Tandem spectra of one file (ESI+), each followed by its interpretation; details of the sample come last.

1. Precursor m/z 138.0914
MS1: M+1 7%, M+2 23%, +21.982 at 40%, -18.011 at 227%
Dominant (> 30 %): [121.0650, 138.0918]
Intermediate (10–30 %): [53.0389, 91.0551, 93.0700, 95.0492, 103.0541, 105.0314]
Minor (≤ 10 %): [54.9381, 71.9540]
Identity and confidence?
Ion formula C8H12NO+; adduct and structure open. (p = 1.00). RT = 17.6 min Collision energy 53.
Annotated peaks: 53.0389 = C4H5+ (C4H7NO lost); 91.0551 = C7H7+ (CH5NO lost); 93.0700 = C7H9+ (CH3NO lost); 95.0492 = C6H7O+ (C2H5N lost); 103.0541 = C8H7+ (H2O + NH3 lost); 121.0650 = C8H9O+ (NH3 lost); 138.0918 = precursor

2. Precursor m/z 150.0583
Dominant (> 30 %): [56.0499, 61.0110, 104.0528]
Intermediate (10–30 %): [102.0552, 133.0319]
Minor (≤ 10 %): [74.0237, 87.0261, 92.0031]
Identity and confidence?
Methionine, C5H11NO2S, [M+H]+, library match (level 2). SMILES CSCCC(N)C(=O)O. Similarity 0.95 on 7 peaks. RT = 17.6 min Collision energy 53.
Annotated peaks: 56.0499 = C3H6N+ (C2H6O2S lost); 61.0110 = C2H5S+ (C3H7NO2 lost); 74.0237 = C2H4NO2+ (C3H8S lost); 87.0261 = C4H7S+ (CH5NO2 lost); 102.0552 = C4H8NO2+ (CH4S lost); 104.0528 = C4H10NS+ (CH2O2 lost); 133.0319 = C5H9O2S+ (NH3 lost)

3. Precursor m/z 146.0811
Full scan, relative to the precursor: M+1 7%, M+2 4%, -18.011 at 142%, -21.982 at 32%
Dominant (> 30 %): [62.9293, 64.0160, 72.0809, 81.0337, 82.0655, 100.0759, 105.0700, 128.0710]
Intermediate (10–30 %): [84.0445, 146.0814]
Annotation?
Ion formula C6H12NO3+; adduct and structure open. (p = 1.00). RT = 17.7 min Collision energy 53.
Annotated peaks: 72.0809 = C4H10N+ (C2H2O3 lost); 81.0337 = C5H5O+ (CH7NO2 lost); 82.0655 = C5H8N+ (CH2O2 + H2O lost); 84.0445 = C4H6NO+ (C2H6O2 lost); 100.0759 = C5H10NO+ (CH2O2 lost); 128.0710 = C6H10NO2+ (H2O lost); 146.0814 = precursor

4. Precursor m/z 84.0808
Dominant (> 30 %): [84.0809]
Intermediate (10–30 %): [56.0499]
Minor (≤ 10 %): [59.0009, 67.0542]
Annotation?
Ion formula C5H10N+; adduct and structure open. Possibly formed in the source. (p = 1.00). RT = 17.7 min Collision energy 53.
Annotated peaks: 56.0499 = C3H6N+ (C2H4 lost); 67.0542 = C5H7+ (NH3 lost); 84.0809 = precursor

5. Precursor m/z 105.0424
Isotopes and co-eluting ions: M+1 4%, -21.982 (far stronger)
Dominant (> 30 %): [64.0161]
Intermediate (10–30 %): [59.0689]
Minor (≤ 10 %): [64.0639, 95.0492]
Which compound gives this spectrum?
Ion formula C4H6N2Na+; adduct and structure open. This ion alone may not settle the call. (p = 0.94). RT = 17.7 min Collision energy 53.
Annotated peaks: 64.0161 = C2H3NNa+ (C2H3N lost)

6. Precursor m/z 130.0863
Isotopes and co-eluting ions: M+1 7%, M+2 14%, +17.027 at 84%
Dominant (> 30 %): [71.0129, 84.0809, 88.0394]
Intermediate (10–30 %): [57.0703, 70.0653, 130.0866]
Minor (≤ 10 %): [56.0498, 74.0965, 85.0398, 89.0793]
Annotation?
Ion formula C6H12NO2+; adduct and structure open. (p = 1.00). RT = 17.7 min Collision energy 53.
Annotated peaks: 56.0498 = C3H6N+ (C3H6O2 lost); 57.0703 = C4H9+ (C2H3NO2 lost); 70.0653 = C4H8N+ (C2H4O2 lost); 71.0129 = C3H3O2+ (C3H9N lost); 74.0965 = C4H12N+ (C2O2 lost); 84.0809 = C5H10N+ (CH2O2 lost); 88.0394 = C3H6NO2+ (C3H6 lost); 130.0866 = precursor

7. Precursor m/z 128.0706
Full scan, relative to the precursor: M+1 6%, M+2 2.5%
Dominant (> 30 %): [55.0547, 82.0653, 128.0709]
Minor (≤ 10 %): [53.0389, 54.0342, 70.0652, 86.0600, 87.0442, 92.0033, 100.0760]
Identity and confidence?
Ion formula C6H10NO2+; adduct and structure open. (p = 1.00). RT = 17.7 min Collision energy 53.
Annotated peaks: 54.0342 = C3H4N+ (C3H6O2 lost); 55.0547 = C4H7+ (C2H3NO2 lost); 82.0653 = C5H8N+ (CH2O2 lost); 86.0600 = C4H8NO+ (C2H2O lost); 87.0442 = C4H7O2+ (C2H3N lost); 128.0709 = precursor

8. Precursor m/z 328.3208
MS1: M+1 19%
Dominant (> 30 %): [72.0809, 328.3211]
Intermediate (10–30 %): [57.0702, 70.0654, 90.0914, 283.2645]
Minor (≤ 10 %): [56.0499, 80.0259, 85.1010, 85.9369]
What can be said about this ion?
Likely formula C20H41NO2 ([M+H]+, ion C20H42NO2+). Likely class: Fatty Acyls. (p = 0.97). RT = 17.7 min Collision energy 53.
Structure candidates for C20H41NO2 [M+H]+, most likely first: 2-(dimethylamino)ethyl hexadecanoate, CCCCCCCCCCCCCCCC(=O)OCCN(C)C: 0.16; 1-(dimethylamino)ethyl hexadecanoate, CCCCCCCCCCCCCCCC(=O)OC(C)N(C)C: 0.09; other: 0.75
Annotated peaks: 56.0499 = C3H6N+; 57.0702 = C4H9+; 70.0654 = C4H8N+; 72.0809 = C4H10N+; 85.1010 = C6H13+; 90.0914 = C4H12NO+; 328.3211 = precursor

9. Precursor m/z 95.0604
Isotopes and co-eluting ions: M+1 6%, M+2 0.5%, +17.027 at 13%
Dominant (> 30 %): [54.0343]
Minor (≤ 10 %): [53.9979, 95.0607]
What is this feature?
Ion formula C5H7N2+; adduct and structure open. (p = 1.00). RT = 17.8 min Collision energy 53.
Annotated peaks: 54.0343 = C3H4N+ (C2H3N lost); 95.0607 = precursor

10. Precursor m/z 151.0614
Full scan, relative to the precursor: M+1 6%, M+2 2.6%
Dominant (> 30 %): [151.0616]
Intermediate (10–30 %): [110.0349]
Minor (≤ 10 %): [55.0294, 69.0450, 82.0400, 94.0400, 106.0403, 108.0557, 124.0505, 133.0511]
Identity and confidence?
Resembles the [M+H]+ spectrum of Hypoxanthine (O=c1[nH]cnc2[nH]cnc12, m/z 137.0458); the precursor differs by +CH2. So [M+H]+ of C6H6N4O. Treat the relationship as a lead only. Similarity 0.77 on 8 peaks. RT = 17.8 min Collision energy 53.
Annotated peaks: 55.0294 = C2H3N2+ (C4H4N2O lost); 69.0450 = C3H5N2+ (C3H2N2O lost); 82.0400 = C3H4N3+ (C3H3NO lost); 94.0400 = C4H4N3+ (C2H3NO lost); 106.0403 = C5H4N3+ (CH3NO lost); 108.0557 = C5H6N3+ (HNCO lost); 110.0349 = C4H4N3O+ (C2H3N lost); 124.0505 = C5H6N3O+ (HCN lost); 133.0511 = C6H5N4+ (H2O lost); 151.0616 = precursor

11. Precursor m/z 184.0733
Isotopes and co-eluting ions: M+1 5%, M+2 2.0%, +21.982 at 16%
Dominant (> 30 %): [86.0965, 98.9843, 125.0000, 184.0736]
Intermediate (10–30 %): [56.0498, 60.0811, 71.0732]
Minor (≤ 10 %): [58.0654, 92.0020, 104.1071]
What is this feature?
Ion formula C5H15NO4P+; adduct and structure open. (p = 1.00). RT = 17.8 min Collision energy 53.
Annotated peaks: 56.0498 = C3H6N+; 58.0654 = C3H8N+; 60.0811 = C3H10N+; 86.0965 = C5H12N+ (H3PO4 lost); 98.9843 = H4O4P+ (C5H11N lost); 104.1071 = C5H14NO+ (HPO3 lost); 125.0000 = C2H6O4P+ (C3H9N lost); 184.0736 = precursor

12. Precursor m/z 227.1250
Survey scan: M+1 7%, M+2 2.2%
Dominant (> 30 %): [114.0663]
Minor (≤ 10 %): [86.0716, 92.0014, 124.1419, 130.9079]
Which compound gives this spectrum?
Ion formula C8H15N6O2+; adduct and structure open. (p = 0.98). RT = 17.8 min Collision energy 53.
Annotated peaks: 114.0663 = C4H8N3O+

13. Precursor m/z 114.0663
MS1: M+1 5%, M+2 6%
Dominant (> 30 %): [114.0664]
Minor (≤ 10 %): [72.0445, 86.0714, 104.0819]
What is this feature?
Ion formula C4H8N3O+; adduct and structure open. Possibly formed in the source. (p = 1.00). RT = 17.9 min Collision energy 53.
Annotated peaks: 72.0445 = C3H6NO+ (CH2N2 lost); 86.0714 = C3H8N3+ (CO lost); 114.0664 = precursor

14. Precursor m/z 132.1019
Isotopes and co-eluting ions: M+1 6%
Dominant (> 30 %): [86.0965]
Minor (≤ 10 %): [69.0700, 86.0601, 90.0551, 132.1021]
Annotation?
Likely formula C6H13NO2 ([M+H]+, ion C6H14NO2+). Likely class: Carboxylic acids and derivatives. (p = 0.96). RT = 17.9 min Collision energy 53.
Structure candidates for C6H13NO2 [M+H]+, most likely first: Leucine, CC(C)CC(N)C(=O)O: 0.27; Isoleucine, CCC(C)C(N)C(=O)O: 0.06; other: 0.67
Annotated peaks: 69.0700 = C5H9+ (CH5NO2 lost); 86.0965 = C5H12N+ (CH2O2 lost); 90.0551 = C3H8NO2+ (C3H6 lost); 132.1021 = precursor

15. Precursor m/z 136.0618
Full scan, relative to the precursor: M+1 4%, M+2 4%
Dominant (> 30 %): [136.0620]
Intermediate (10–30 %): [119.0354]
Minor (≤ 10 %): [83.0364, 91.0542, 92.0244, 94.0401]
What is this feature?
Ion formula C5H6N5+; adduct and structure open. (p = 1.00). RT = 17.9 min Collision energy 53.
Annotated peaks: 92.0244 = C4H2N3+ (CH4N2 lost); 94.0401 = C4H4N3+ (CH2N2 lost); 119.0354 = C5H3N4+ (NH3 lost); 136.0620 = precursor

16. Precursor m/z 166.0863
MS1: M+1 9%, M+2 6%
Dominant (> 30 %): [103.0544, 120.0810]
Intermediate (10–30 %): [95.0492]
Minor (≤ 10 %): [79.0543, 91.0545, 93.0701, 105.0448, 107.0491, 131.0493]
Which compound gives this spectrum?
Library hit: Phenylalanine; C9H11NO2; [M+H]+; NC(Cc1ccccc1)C(=O)O. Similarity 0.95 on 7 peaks. RT = 18.0 min Collision energy 53.
Annotated peaks: 79.0543 = C6H7+ (C3H5NO2 lost); 91.0545 = C7H7+ benzyl/tropylium; 93.0701 = C7H9+ (C2H3NO2 lost); 95.0492 = C6H7O+ (C3H5NO lost); 103.0544 = C8H7+ (CH5NO2 lost); 107.0491 = C7H7O+ (C2H5NO lost); 120.0810 = C8H10N+ phenylalanine immonium

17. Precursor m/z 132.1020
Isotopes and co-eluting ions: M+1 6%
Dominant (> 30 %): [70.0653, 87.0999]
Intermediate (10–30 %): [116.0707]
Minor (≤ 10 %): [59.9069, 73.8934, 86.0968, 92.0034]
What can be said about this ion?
Likely formula C6H13NO2 ([M+H]+, ion C6H14NO2+). Likely class: Carboxylic acids and derivatives. (p = 0.98). RT = 18.0 min Collision energy 53.
Structure candidates for C6H13NO2 [M+H]+, most likely first: Leucine, CC(C)CC(N)C(=O)O: 0.27; Isoleucine, CCC(C)C(N)C(=O)O: 0.05; other: 0.68
Annotated peaks: 70.0653 = C4H8N+ (C2H6O2 lost); 86.0968 = C5H12N+ (CH2O2 lost); 116.0707 = C5H10NO2+ (CH4 lost)

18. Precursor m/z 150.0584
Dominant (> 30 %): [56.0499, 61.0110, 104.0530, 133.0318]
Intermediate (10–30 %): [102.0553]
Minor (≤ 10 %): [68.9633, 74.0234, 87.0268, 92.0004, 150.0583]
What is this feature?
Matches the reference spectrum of Methionine. Formula C5H11NO2S, ion [M+H]+, structure CSCCC(N)C(=O)O. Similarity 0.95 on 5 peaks. RT = 18.0 min Collision energy 53.
Annotated peaks: 56.0499 = C3H6N+ (C2H6O2S lost); 61.0110 = C2H5S+ (C3H7NO2 lost); 102.0553 = C4H8NO2+ (CH4S lost); 104.0530 = C4H10NS+ (CH2O2 lost); 133.0318 = C5H9O2S+ (NH3 lost); 150.0583 = precursor

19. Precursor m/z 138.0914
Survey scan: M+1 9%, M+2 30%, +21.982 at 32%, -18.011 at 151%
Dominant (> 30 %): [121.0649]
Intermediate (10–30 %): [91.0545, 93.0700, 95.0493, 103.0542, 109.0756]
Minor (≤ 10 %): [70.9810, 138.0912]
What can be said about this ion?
Ion formula C8H12NO+; adduct and structure open. (p = 1.00). RT = 18.0 min Collision energy 53.
Annotated peaks: 91.0545 = C7H7+ (CH5NO lost); 93.0700 = C7H9+ (CH3NO lost); 95.0493 = C6H7O+ (C2H5N lost); 103.0542 = C8H7+ (H2O + NH3 lost); 121.0649 = C8H9O+ (NH3 lost); 138.0912 = precursor

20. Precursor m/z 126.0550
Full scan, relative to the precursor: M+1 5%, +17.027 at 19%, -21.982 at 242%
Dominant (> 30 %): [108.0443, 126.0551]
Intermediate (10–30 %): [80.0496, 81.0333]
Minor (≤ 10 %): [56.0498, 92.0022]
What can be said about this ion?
Ion formula C6H8NO2+; adduct and structure open. (p = 1.00). RT = 18.0 min Collision energy 53.
Annotated peaks: 56.0498 = C3H6N+ (C3H2O2 lost); 80.0496 = C5H6N+ (CH2O2 lost); 81.0333 = C5H5O+ (CH3NO lost); 108.0443 = C6H6NO+ (H2O lost); 126.0551 = precursor

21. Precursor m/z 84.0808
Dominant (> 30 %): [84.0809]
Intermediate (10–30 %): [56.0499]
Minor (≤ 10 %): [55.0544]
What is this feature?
Ion formula C5H10N+; adduct and structure open. (p = 1.00). RT = 18.0 min Collision energy 53.
Annotated peaks: 55.0544 = C4H7+ (CH3N lost); 56.0499 = C3H6N+ (C2H4 lost); 84.0809 = precursor

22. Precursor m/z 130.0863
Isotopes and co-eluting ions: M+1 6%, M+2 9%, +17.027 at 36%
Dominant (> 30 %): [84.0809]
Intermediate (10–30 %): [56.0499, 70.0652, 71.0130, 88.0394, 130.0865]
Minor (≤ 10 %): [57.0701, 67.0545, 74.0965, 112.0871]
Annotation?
Ion formula C6H12NO2+; adduct and structure open. (p = 1.00). RT = 18.1 min Collision energy 53.
Annotated peaks: 56.0499 = C3H6N+ (C3H6O2 lost); 57.0701 = C4H9+ (C2H3NO2 lost); 70.0652 = C4H8N+ (C2H4O2 lost); 71.0130 = C3H3O2+ (C3H9N lost); 74.0965 = C4H12N+ (C2O2 lost); 84.0809 = C5H10N+ (CH2O2 lost); 88.0394 = C3H6NO2+ (C3H6 lost); 130.0865 = precursor

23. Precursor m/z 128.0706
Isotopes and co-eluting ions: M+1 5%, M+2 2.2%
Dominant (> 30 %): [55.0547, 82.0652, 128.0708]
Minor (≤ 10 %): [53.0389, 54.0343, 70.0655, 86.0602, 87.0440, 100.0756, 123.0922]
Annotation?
Ion formula C6H10NO2+; adduct and structure open. (p = 1.00). RT = 18.1 min Collision energy 53.
Annotated peaks: 53.0389 = C4H5+ (C2H5NO2 lost); 54.0343 = C3H4N+ (C3H6O2 lost); 55.0547 = C4H7+ (C2H3NO2 lost); 70.0655 = C4H8N+ (C2H2O2 lost); 82.0652 = C5H8N+ (CH2O2 lost); 86.0602 = C4H8NO+ (C2H2O lost); 100.0756 = C5H10NO+ (CO lost); 128.0708 = precursor

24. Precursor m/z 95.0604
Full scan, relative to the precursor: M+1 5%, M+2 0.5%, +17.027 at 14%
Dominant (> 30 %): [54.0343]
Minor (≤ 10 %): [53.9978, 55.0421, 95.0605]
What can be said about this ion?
Ion formula C5H7N2+; adduct and structure open. (p = 1.00). RT = 18.1 min Collision energy 53.
Annotated peaks: 54.0343 = C3H4N+ (C2H3N lost); 95.0605 = precursor

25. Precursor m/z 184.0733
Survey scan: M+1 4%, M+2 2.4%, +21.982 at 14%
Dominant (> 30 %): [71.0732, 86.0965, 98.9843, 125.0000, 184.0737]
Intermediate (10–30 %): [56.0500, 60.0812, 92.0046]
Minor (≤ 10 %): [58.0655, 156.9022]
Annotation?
Ion formula C5H15NO4P+; adduct and structure open. (p = 1.00). RT = 18.2 min Collision energy 53.
Annotated peaks: 56.0500 = C3H6N+; 58.0655 = C3H8N+; 60.0812 = C3H10N+; 86.0965 = C5H12N+ (H3PO4 lost); 98.9843 = H4O4P+ (C5H11N lost); 125.0000 = C2H6O4P+ (C3H9N lost); 184.0737 = precursor

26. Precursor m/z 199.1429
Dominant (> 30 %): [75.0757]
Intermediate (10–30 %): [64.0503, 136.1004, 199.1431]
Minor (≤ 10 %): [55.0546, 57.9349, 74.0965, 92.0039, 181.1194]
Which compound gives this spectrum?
Unknown. RT = 18.2 min Collision energy 53.

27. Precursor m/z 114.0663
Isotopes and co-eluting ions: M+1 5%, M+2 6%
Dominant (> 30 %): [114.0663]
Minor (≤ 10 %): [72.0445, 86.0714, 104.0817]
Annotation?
Ion formula C4H8N3O+; adduct and structure open. Possibly formed in the source. (p = 1.00). RT = 18.2 min Collision energy 53.
Annotated peaks: 72.0445 = C3H6NO+ (CH2N2 lost); 86.0714 = C3H8N3+ (CO lost); 114.0663 = precursor

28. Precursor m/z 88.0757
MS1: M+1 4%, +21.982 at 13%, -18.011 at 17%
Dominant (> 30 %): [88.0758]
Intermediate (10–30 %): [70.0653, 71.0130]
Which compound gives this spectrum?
Likely formula C4H9NO ([M+H]+, ion C4H10NO+). (p = 0.93). RT = 18.2 min Collision energy 53.
Structure candidates for C4H9NO [M+H]+, most likely first: 2-(1-Aziridinyl)ethanol, OCCN1CC1: 0.15; pyrrolidin-3-ol, OC1CCNC1: 0.06; Morpholine, C1COCCN1: 0.06; 3-aminobutan-2-one, CC(=O)C(C)N: 0.04; other: 0.69
Annotated peaks: 70.0653 = C4H8N+ (H2O lost); 88.0758 = precursor

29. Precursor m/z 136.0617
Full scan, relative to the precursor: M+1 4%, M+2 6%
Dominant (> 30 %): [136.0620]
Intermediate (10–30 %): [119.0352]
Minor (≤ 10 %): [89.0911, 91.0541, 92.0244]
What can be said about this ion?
Ion formula C5H6N5+; adduct and structure open. (p = 1.00). RT = 18.3 min Collision energy 53.
Annotated peaks: 92.0244 = C4H2N3+ (CH4N2 lost); 119.0352 = C5H3N4+ (NH3 lost); 136.0620 = precursor

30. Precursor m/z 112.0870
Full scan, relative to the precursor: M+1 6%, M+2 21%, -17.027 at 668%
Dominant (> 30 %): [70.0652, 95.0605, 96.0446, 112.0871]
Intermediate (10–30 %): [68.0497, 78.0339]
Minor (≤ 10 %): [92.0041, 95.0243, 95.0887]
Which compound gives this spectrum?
Ion formula C5H10N3+; adduct and structure open. Possibly formed in the source. (p = 1.00). RT = 18.3 min Collision energy 53.
Annotated peaks: 68.0497 = C4H6N+ (CH4N2 lost); 70.0652 = C4H8N+ (CH2N2 lost); 95.0605 = C5H7N2+ (NH3 lost); 112.0871 = precursor

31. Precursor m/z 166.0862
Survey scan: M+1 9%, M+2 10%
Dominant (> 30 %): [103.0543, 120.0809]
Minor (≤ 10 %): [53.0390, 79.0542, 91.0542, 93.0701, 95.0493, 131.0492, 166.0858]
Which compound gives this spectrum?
Phenylalanine, C9H11NO2, [M+H]+, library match (level 2). SMILES NC(Cc1ccccc1)C(=O)O. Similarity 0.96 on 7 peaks. RT = 18.4 min Collision energy 53.
Annotated peaks: 53.0390 = C4H5+; 79.0542 = C6H7+ (C3H5NO2 lost); 91.0542 = C7H7+ benzyl/tropylium; 93.0701 = C7H9+ (C2H3NO2 lost); 95.0493 = C6H7O+ (C3H5NO lost); 103.0543 = C8H7+ (CH5NO2 lost); 120.0809 = C8H10N+ phenylalanine immonium; 166.0858 = precursor

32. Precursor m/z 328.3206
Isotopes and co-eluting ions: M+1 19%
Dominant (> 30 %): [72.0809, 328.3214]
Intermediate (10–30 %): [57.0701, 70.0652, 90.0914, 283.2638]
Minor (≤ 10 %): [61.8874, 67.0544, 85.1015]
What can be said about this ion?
Likely formula C20H41NO2 ([M+H]+, ion C20H42NO2+). (p = 0.98). RT = 18.4 min Collision energy 53.
Structure candidates for C20H41NO2 [M+H]+, most likely first: 2-(dimethylamino)ethyl hexadecanoate, CCCCCCCCCCCCCCCC(=O)OCCN(C)C: 0.16; 1-(dimethylamino)ethyl hexadecanoate, CCCCCCCCCCCCCCCC(=O)OC(C)N(C)C: 0.09; other: 0.75
Annotated peaks: 57.0701 = C4H9+; 67.0544 = C5H7+; 70.0652 = C4H8N+; 72.0809 = C4H10N+; 85.1015 = C6H13+; 90.0914 = C4H12NO+; 283.2638 = C18H35O2+ (C2H7N lost); 328.3214 = precursor

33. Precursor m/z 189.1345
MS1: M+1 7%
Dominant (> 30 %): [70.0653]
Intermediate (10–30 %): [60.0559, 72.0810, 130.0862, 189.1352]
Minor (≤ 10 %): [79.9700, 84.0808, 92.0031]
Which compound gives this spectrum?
Likely formula C7H16N4O2 ([M+H]+, ion C7H17N4O2+). Likely class: Carboxylic acids and derivatives. (p = 0.98). RT = 18.4 min Collision energy 53.
Structure candidates for C7H16N4O2 [M+H]+, most likely first: Arginine methyl ester, COC(=O)C(N)CCCN=C(N)N: 0.22; other: 0.78
Annotated peaks: 70.0653 = C4H8N+; 72.0810 = C4H10N+; 84.0808 = C5H10N+; 130.0862 = C6H12NO2+ (CH5N3 lost); 189.1352 = precursor

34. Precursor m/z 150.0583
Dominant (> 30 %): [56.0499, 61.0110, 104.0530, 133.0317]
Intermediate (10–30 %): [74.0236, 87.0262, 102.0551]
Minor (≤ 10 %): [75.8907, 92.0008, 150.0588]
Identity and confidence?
Level 2: Methionine | C5H11NO2S | [M+H]+ | CSCCC(N)C(=O)O. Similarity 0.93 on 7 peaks. RT = 18.4 min Collision energy 53.
Annotated peaks: 56.0499 = C3H6N+ (C2H6O2S lost); 61.0110 = C2H5S+ (C3H7NO2 lost); 74.0236 = C2H4NO2+ (C3H8S lost); 87.0262 = C4H7S+ (CH5NO2 lost); 102.0551 = C4H8NO2+ (CH4S lost); 104.0530 = C4H10NS+ (CH2O2 lost); 133.0317 = C5H9O2S+ (NH3 lost); 150.0588 = precursor

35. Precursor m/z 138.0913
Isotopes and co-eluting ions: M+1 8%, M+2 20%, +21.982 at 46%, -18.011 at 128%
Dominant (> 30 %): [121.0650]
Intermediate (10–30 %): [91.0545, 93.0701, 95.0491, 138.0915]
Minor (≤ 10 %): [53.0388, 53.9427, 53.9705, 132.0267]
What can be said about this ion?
Ion formula C8H12NO+; adduct and structure open. (p = 1.00). RT = 18.4 min Collision energy 53.
Annotated peaks: 53.0388 = C4H5+ (C4H7NO lost); 91.0545 = C7H7+ (CH5NO lost); 93.0701 = C7H9+ (CH3NO lost); 95.0491 = C6H7O+ (C2H5N lost); 121.0650 = C8H9O+ (NH3 lost); 138.0915 = precursor

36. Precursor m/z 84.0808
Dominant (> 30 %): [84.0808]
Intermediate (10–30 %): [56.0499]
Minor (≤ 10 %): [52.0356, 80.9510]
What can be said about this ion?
Ion formula C5H10N+; adduct and structure open. Possibly formed in the source. (p = 1.00). RT = 18.4 min Collision energy 53.
Annotated peaks: 56.0499 = C3H6N+ (C2H4 lost); 84.0808 = precursor

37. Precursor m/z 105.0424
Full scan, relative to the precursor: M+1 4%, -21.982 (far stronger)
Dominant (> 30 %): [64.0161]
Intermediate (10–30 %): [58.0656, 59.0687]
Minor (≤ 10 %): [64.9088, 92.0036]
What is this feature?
Ion formula C4H6N2Na+; adduct and structure open. This ion alone may not settle the call. (p = 0.98). RT = 18.5 min Collision energy 53.
Annotated peaks: 64.0161 = C2H3NNa+ (C2H3N lost)

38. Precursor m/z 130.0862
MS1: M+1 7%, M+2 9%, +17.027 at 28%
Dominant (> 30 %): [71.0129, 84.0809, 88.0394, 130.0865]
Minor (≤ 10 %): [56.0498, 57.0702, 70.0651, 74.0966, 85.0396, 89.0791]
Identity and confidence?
Ion formula C6H12NO2+; adduct and structure open. Possibly formed in the source. (p = 1.00). RT = 18.5 min Collision energy 53.
Annotated peaks: 56.0498 = C3H6N+ (C3H6O2 lost); 57.0702 = C4H9+ (C2H3NO2 lost); 70.0651 = C4H8N+ (C2H4O2 lost); 71.0129 = C3H3O2+ (C3H9N lost); 74.0966 = C4H12N+ (C2O2 lost); 84.0809 = C5H10N+ (CH2O2 lost); 88.0394 = C3H6NO2+ (C3H6 lost); 130.0865 = precursor

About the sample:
Organism: Mus musculus
Instrument: Thermo Q Exactive Orbitrap
Material: duodenum intestinal content
Treatment: vehicle (saline)
Time: 4 h after injection
Sample metadata: treatment group: Vehicle; chromatography: HILIC; Merck SeQuant ZIC-HILIC (150 x 2.1 mm, 5 µm)
Project: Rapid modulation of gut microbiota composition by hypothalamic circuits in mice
